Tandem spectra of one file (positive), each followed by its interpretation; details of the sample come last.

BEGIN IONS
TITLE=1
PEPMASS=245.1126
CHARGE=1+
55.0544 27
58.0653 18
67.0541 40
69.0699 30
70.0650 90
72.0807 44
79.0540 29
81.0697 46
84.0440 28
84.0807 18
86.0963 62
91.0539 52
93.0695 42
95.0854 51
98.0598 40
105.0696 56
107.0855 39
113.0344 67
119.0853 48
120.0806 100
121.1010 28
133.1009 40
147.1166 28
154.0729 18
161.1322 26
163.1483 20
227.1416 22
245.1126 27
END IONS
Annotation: Assigned ions: 120.0806 C8H10N+, 113.0344 C4H5N2O2+, 86.0963 C5H12N+, 70.0650 C4H8N+. Best ion formula, uncertain: C10H17N2O5+. Eluted at 0.2 min.

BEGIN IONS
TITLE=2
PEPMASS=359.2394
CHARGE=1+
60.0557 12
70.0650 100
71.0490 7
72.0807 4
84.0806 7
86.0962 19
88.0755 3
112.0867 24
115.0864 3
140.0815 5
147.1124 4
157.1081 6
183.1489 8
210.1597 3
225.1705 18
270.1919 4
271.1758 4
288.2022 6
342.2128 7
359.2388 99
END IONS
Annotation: Likely formula C15H30N6O4 ([M+H]+, ion C15H31N6O4+). Class: Polypeptides. Eluted at 0.5 min.
Chance of each structure for C15H30N6O4 [M+H]+: Arg-Leu-Ala, CC(C)CC(NC(=O)C(N)CCCN=C(N)N)C(=O)NC(C)C(=O)O 0.16 | Arg-Ile-Ala, CCC(C)C(NC(=O)C(N)CCCN=C(N)N)C(=O)NC(C)C(=O)O 0.09 | none of these 0.75

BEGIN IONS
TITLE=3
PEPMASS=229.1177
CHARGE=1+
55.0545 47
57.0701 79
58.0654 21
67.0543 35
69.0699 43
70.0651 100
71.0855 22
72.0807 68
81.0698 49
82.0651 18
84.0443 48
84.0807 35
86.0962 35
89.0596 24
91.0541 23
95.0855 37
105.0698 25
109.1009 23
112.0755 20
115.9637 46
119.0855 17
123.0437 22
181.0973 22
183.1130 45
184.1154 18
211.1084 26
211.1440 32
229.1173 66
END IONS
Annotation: Likely formula C10H16N2O4 ([M+H]+, ion C10H17N2O4+). Eluted at 0.2 min.

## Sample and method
Sample origin: Mus musculus
Mass spectrometer: Q Exactive
Health: healthy
Distance from anus: 15 cm
Treatment: uninfected control
Time: 89 days post infection
Material: small intestine tissue
Method: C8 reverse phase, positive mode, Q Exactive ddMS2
Setting: ileum
Dataset: Mice GIMap Small-Intestine Positive
MassIVE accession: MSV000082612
